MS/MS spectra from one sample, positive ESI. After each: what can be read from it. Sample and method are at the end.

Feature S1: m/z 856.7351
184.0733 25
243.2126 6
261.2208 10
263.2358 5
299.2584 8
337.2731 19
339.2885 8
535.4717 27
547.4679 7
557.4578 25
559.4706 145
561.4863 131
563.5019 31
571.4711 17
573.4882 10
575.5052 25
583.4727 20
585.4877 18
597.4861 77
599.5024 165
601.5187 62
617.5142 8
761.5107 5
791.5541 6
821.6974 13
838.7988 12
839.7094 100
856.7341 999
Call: [M+NH4]+ of TG 51:5, C54H94O6 (rule-based lipid annotation). Retention time: 594 s.

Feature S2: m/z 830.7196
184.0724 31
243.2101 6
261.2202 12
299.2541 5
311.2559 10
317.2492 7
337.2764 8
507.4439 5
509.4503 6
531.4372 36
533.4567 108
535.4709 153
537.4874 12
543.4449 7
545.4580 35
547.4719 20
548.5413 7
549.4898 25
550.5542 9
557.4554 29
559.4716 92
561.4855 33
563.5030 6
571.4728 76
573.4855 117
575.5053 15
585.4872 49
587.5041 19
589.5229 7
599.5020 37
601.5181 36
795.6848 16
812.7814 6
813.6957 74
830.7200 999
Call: Lipid: TG 49:4 (C52H92O6, [M+NH4]+). Retention time: 589 s.

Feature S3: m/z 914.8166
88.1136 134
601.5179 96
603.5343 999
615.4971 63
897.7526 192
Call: C58H108NO6+; most likely C58H104O6 as [M+NH4]+. No structure assigned. Likely class: Glycerolipids. Confidence 0.99. Retention time: 597 s.

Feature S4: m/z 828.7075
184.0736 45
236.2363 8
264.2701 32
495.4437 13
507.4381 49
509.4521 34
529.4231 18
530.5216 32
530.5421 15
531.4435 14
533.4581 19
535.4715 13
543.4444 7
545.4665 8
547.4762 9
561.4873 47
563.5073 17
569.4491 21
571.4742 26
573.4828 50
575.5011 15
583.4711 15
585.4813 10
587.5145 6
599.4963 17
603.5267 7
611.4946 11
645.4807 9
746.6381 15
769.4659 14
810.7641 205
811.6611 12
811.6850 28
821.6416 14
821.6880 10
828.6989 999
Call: triacylglycerol; TG 49:5; C52H90O6; [M+NH4]+. Retention time: 581 s.

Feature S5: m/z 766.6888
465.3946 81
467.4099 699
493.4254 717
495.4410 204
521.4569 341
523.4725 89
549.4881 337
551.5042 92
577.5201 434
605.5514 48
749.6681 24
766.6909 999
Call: Lipid: TG 44:1 (C47H88O6, [M+NH4]+). Retention time: 588 s.

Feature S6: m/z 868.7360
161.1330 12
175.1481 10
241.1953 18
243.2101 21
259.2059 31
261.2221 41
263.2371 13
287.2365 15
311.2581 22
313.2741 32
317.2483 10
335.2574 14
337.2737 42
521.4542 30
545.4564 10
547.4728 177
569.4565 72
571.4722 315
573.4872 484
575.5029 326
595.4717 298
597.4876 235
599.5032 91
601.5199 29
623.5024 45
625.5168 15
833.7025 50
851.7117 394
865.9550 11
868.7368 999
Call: [M+NH4]+ of TG 52:6, C55H94O6 (rule-based lipid annotation). Retention time: 589 s.

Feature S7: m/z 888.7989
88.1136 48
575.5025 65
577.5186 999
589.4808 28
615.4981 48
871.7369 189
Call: C56H106NO6+; most likely C56H102O6 as [M+NH4]+. No structure assigned. Confidence 0.91. Retention time: 595 s.

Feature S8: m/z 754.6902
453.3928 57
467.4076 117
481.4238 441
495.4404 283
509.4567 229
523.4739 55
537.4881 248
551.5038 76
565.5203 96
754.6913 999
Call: triacylglycerol; TG 43:0; C46H88O6; [M+NH4]+. Retention time: 593 s.

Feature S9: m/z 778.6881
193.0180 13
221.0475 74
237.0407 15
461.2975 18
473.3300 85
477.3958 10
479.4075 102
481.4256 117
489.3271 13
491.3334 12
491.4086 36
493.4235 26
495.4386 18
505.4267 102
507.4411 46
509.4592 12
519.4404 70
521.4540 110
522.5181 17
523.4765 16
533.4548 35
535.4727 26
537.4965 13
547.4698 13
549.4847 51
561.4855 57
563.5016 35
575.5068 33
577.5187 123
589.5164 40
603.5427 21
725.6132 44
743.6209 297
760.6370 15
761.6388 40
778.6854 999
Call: Precursor ion composition C48H92NO6+; no structure assigned. Retention time: 583 s.

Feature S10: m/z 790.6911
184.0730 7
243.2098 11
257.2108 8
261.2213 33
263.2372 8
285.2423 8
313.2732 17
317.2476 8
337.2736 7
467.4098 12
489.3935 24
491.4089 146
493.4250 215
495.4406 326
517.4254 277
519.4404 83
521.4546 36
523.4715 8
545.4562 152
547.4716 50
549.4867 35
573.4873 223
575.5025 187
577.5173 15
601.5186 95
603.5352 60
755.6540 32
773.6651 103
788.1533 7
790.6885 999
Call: triacylglycerol; TG 46:3; C49H88O6; [M+NH4]+. Retention time: 578 s.

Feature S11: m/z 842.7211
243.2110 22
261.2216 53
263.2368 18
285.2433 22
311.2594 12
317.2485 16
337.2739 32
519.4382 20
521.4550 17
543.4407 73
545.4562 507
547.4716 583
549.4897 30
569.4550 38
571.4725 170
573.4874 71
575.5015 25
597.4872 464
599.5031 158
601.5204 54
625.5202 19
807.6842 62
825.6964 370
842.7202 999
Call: Level 3: TG 50:5 | C53H92O6 | [M+NH4]+. Retention time: 584 s.

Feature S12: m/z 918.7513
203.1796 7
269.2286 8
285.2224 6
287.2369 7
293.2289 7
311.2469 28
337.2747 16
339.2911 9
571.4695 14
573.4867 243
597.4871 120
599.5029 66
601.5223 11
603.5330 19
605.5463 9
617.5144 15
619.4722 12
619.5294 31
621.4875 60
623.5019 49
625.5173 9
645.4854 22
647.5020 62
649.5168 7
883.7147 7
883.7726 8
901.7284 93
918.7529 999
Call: Lipid: TG 56:9 (C59H96O6, [M+NH4]+). Retention time: 590 s.

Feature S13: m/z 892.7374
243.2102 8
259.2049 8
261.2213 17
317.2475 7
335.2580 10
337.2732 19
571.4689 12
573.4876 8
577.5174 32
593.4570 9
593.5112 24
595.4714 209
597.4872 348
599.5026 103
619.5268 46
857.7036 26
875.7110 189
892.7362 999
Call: [M+NH4]+ of TG 54:8, C57H94O6 (rule-based lipid annotation). Retention time: 579 s.

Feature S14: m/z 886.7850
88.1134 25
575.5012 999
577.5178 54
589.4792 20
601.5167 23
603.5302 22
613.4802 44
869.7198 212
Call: [M+NH4]+ of TG 53:4, C56H100O6 (rule-based lipid annotation). Retention time: 582 s.

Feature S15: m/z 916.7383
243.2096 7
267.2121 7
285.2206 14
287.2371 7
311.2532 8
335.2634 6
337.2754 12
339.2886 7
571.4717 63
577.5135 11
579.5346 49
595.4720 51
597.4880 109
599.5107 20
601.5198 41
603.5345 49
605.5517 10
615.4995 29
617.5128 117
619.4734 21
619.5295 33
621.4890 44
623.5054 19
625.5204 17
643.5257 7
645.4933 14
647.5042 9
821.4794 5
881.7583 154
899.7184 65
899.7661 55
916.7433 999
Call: Lipid: TG 56:10 (C59H94O6, [M+NH4]+). Sum composition; the individual chains are not resolved. Retention time: 577 s.

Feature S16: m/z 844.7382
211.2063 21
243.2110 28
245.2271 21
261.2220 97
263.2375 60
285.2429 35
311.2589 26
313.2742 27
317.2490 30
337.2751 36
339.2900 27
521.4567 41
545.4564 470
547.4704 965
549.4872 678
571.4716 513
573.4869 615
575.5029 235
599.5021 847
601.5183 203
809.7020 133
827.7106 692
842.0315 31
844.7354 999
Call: Lipid: TG 50:4 (C53H94O6, [M+NH4]+). Sum composition; the individual chains are not resolved. Retention time: 596 s.

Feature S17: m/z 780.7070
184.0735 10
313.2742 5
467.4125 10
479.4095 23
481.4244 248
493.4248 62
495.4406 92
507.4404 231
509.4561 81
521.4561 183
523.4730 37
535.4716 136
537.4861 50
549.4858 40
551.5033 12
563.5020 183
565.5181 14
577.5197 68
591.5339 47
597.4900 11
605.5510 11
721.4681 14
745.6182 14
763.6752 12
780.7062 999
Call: triacylglycerol; TG 45:1; C48H90O6; [M+NH4]+. Retention time: 596 s.

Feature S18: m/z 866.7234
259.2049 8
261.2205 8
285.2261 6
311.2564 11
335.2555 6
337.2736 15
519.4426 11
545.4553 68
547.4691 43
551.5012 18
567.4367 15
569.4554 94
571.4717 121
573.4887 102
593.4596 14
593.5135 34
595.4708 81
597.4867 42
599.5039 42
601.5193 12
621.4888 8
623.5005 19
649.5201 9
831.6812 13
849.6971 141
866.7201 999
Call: Lipid: TG 52:7 (C55H92O6, [M+NH4]+). Retention time: 577 s.

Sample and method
Run type: pooled QC
Method: positive mode
Study: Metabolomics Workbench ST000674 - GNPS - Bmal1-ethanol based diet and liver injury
